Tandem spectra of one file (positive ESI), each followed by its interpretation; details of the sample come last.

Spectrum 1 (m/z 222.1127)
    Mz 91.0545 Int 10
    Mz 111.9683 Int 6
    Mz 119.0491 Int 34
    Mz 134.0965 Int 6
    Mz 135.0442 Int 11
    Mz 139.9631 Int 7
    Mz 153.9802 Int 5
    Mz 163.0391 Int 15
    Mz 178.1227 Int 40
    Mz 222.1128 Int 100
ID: The ion is C12H16NO3+. Eluted at 8.2 min.
Peaks:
- m/z 222.1128 C12H16NO3+ precursor
- m/z 178.1227 C11H16NO+ (loss of CO2)
- m/z 163.0391 C9H7O3+ (loss of C3H9N)
- m/z 135.0442 C8H7O2+ (loss of C4H9NO)
- m/z 134.0965 C9H12N+ (loss of C3H4O3)
- m/z 119.0491 C8H7O+ (loss of C4H9NO2)
- m/z 91.0545 C7H7+ (loss of C5H9NO3)

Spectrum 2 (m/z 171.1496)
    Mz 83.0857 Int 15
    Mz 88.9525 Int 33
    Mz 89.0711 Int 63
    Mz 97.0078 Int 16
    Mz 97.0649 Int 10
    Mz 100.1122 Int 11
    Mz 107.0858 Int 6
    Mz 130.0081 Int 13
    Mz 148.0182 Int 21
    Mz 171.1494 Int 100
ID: Likely formula C9H18N2O ([M+H]+, ion C9H19N2O+). Eluted at 8.8 min.
Peaks:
- m/z 171.1494 C9H19N2O+ precursor
- m/z 107.0858 C8H11+ (loss of CH8N2O)
- m/z 100.1122 C6H14N+ (loss of C3H5NO)
- m/z 97.0649 C6H9O+ (loss of C3H10N2)
- m/z 89.0711 C3H9N2O+ (loss of C6H10)
- m/z 83.0857 C6H11+ (loss of C3H8N2O)

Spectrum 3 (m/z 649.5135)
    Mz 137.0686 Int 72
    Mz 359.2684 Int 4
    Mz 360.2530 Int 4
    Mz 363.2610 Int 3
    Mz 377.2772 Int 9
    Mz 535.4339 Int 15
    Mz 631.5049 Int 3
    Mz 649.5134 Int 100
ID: Likely formula C36H70N2O6 ([M+Na]+, ion C36H70N2NaO6+). Likely class: Carboxylic acids and derivatives. This ion alone may not settle the call. Eluted at 7.7 min.
Peaks:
- m/z 649.5134 C36H70N2NaO6+ precursor
- m/z 631.5049 C36H68N2NaO5+ (loss of H2O)
- m/z 377.2772 C20H38N2NaO3+
- m/z 363.2610 C19H36N2NaO3+
- m/z 360.2530 C20H35NNaO3+
- m/z 359.2684 C20H36N2NaO2+
- m/z 137.0686 C5H10N2NaO+

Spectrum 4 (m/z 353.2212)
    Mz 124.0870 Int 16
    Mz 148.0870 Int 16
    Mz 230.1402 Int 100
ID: No confident match or formula. Eluted at 7.8 min.

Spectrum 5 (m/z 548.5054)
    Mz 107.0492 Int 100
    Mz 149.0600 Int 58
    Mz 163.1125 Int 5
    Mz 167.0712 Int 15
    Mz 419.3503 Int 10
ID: [M+NH4]+ of C35H62O3: Irganox 1076, CCCCCCCCCCCCCCCCCCOC(=O)CCc1cc(C(C)(C)C)c(O)c(C(C)(C)C)c1, or an isomer much like it. Eluted at 7.9 min.
Possible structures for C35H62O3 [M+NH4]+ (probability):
- 41% Irganox 1076, CCCCCCCCCCCCCCCCCCOC(=O)CCc1cc(C(C)(C)C)c(O)c(C(C)(C)C)c1
- 59% none of these
Peaks:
- m/z 419.3503 C27H47O3+ (loss of C8H19N)
- m/z 167.0712 C9H11O3+
- m/z 163.1125 C11H15O+
- m/z 149.0600 C9H9O2+
- m/z 107.0492 C7H7O+

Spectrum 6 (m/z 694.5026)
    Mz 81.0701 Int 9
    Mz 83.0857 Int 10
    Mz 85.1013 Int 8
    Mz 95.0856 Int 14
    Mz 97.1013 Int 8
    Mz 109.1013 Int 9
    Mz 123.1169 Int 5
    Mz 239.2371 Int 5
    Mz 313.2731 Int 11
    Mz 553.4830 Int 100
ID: The ion is C36H73NO9P+. Eluted at 7.7 min.
Peaks:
- m/z 553.4830 C34H65O5+ (loss of C2H8NO4P)
- m/z 313.2731 C19H37O3+
- m/z 239.2371 C16H31O+
- m/z 123.1169 C9H15+
- m/z 109.1013 C8H13+
- m/z 97.1013 C7H13+
- m/z 95.0856 C7H11+
- m/z 85.1013 C6H13+
- m/z 83.0857 C6H11+
- m/z 81.0701 C6H9+

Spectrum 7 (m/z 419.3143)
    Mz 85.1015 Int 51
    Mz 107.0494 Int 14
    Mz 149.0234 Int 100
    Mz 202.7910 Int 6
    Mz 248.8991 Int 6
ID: Likely formula C26H42O4 ([M+H]+, ion C26H43O4+). Eluted at 8.2 min.
Possible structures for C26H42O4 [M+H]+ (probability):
- 30% Diisononyl phthalate, CC(C)CCCCCCOC(=O)c1ccccc1C(=O)OCCCCCCC(C)C
- 7% Bis(3,5,5-trimethylhexyl) phthalate, CC(CCOC(=O)c1ccccc1C(=O)OCCC(C)CC(C)(C)C)CC(C)(C)C
- 7% Dinonyl phthalate, CCCCCCCCCOC(=O)c1ccccc1C(=O)OCCCCCCCCC
- 5% Octyl decyl phthalate, CCCCCCCCCCOC(=O)c1ccccc1C(=O)OCCCCCCCC
- 51% none of these
Peaks:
- m/z 149.0234 C8H5O3+
- m/z 107.0494 C7H7O+
- m/z 85.1015 C6H13+

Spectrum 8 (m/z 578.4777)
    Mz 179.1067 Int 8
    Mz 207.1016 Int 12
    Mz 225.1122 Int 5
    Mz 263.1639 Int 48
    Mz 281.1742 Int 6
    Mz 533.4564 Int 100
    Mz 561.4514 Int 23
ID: Likely formula C35H60O5 ([M+NH4]+, ion C35H64NO5+). Eluted at 7.6 min.
Peaks:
- m/z 561.4514 C35H61O5+ (loss of NH3)
- m/z 533.4564 C34H61O4+ (loss of CH3NO)
- m/z 281.1742 C16H25O4+
- m/z 263.1639 C16H23O3+
- m/z 225.1122 C12H17O4+
- m/z 207.1016 C12H15O3+
- m/z 179.1067 C11H15O2+

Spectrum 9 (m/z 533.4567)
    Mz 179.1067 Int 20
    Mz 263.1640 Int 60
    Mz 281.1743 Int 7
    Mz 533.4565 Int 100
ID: Ion formula probably C34H61O4+. Eluted at 7.6 min.
Peaks:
- m/z 533.4565 C34H61O4+ precursor
- m/z 281.1743 C16H25O4+
- m/z 263.1640 C16H23O3+
- m/z 179.1067 C11H15O2+

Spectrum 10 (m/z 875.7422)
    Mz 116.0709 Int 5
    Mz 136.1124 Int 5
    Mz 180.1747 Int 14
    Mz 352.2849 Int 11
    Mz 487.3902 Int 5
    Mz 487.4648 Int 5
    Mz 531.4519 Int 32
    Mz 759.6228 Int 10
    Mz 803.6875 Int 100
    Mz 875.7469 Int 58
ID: Unassigned. Eluted at 7.6 min.

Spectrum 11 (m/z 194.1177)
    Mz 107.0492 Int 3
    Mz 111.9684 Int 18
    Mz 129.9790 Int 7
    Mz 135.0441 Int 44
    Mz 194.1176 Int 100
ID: The ion is C11H16NO2+. Eluted at 7.8 min.
Possible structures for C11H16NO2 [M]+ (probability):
- 37% (4-carboxyphenyl)methyl-trimethylazanium, C[N+](C)(C)Cc1ccc(C(=O)O)cc1
- 63% none of these
Peaks:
- m/z 194.1176 C11H16NO2+ precursor
- m/z 135.0441 C8H7O2+ (loss of C3H9N)
- m/z 107.0492 C7H7O+ (loss of C4H9NO)

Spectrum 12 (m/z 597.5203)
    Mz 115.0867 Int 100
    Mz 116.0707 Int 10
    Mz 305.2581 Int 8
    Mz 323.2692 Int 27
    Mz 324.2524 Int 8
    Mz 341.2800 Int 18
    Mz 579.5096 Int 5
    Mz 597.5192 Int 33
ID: Likely formula C35H68N2O5 ([M+H]+, ion C35H69N2O5+). Eluted at 7.7 min.
Possible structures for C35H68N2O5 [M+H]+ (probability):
- 19% CCCCCCCCCCCCCCCC(=O)OC(CCCCCCCCCCC)CC(=O)NC(CCCN)C(=O)O (in silico)
- 4% CCCCCCCCCCCCCCCC(=O)OC(CCCCCC)CCCCCCC(=O)NC(CCCN)C(=O)O
- 3% CCCCCCCCCCCCCCCC(=O)NCCCC(NC(=O)CC(O)CCCCCCCCCCC)C(=O)O (in silico)
- 74% none of these
Peaks:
- m/z 597.5192 C35H69N2O5+ precursor
- m/z 579.5096 C35H67N2O4+ (loss of H2O)
- m/z 341.2800 C19H37N2O3+
- m/z 324.2524 C19H34NO3+
- m/z 323.2692 C19H35N2O2+
- m/z 305.2581 C19H33N2O+
- m/z 116.0707 C5H10NO2+
- m/z 115.0867 C5H11N2O+

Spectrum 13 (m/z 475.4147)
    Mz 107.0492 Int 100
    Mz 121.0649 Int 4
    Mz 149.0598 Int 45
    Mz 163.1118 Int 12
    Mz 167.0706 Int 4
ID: The ion is C31H55O3+. Eluted at 7.8 min.
Peaks:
- m/z 167.0706 C9H11O3+
- m/z 163.1118 C11H15O+
- m/z 149.0598 C9H9O2+
- m/z 121.0649 C8H9O+
- m/z 107.0492 C7H7O+

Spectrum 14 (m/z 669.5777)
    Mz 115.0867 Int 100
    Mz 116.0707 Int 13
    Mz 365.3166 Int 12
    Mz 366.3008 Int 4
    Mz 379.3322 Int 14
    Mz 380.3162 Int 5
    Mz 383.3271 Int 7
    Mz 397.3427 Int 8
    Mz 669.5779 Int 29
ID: Likely formula C39H76N2O6 ([M+H]+, ion C39H77N2O6+). Eluted at 7.7 min.
Possible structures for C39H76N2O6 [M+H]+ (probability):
- 6% CCCCCCCCCCCCCCCC(CC(=O)NC(CCCN)C(=O)O)OC(=O)CC(O)CCCCCCCCCCCCC (in silico)
- 4% CC(C)CCCCCCCCCCCC(O)CC(=O)OC(CCCCCCCCCCCC(C)C)CC(=O)NC(CCCN)C(=O)O (in silico)
- 90% none of these
Peaks:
- m/z 669.5779 C39H77N2O6+ precursor
- m/z 397.3427 C23H45N2O3+
- m/z 383.3271 C22H43N2O3+
- m/z 380.3162 C23H42NO3+
- m/z 379.3322 C23H43N2O2+
- m/z 366.3008 C22H40NO3+
- m/z 365.3166 C22H41N2O2+
- m/z 116.0707 C5H10NO2+
- m/z 115.0867 C5H11N2O+

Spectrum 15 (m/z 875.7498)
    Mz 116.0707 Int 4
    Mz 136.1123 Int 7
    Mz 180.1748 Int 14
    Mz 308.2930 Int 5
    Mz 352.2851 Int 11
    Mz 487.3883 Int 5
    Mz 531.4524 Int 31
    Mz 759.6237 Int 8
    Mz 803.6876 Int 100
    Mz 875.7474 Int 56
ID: Unknown. Eluted at 7.7 min.

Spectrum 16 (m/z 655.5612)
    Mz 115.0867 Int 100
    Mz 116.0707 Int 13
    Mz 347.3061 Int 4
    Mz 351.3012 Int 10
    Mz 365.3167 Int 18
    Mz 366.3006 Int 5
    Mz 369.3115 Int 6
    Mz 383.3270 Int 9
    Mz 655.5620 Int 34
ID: Likely formula C38H74N2O6 ([M+H]+, ion C38H75N2O6+). Eluted at 7.6 min.
Possible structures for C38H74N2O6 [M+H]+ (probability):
- 9% CC(C)CCCCCCCCCCCC(CC(=O)NC(CCCN)C(=O)O)OC(=O)CC(O)CCCCCCCCCCC(C)C (in silico)
- 3% CC(C)CCCCCCCCCCCC(O)CC(=O)NC(CCCNC(=O)CC(O)CCCCCCCCCCC(C)C)C(=O)O (in silico)
- 88% none of these
Peaks:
- m/z 655.5620 C38H75N2O6+ precursor
- m/z 383.3270 C22H43N2O3+
- m/z 369.3115 C21H41N2O3+
- m/z 366.3006 C22H40NO3+
- m/z 365.3167 C22H41N2O2+
- m/z 351.3012 C21H39N2O2+
- m/z 347.3061 C22H39N2O+
- m/z 116.0707 C5H10NO2+
- m/z 115.0867 C5H11N2O+

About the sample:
Organism: Amycolatopsis
Instrument: Q-Exactive
Preparation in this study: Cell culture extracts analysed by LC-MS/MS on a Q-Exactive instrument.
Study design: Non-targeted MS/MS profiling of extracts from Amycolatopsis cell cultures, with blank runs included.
Material: cell culture extract
Method: Q-Exactive LC-MS/MS
Project: Amycolatopsis Extracts
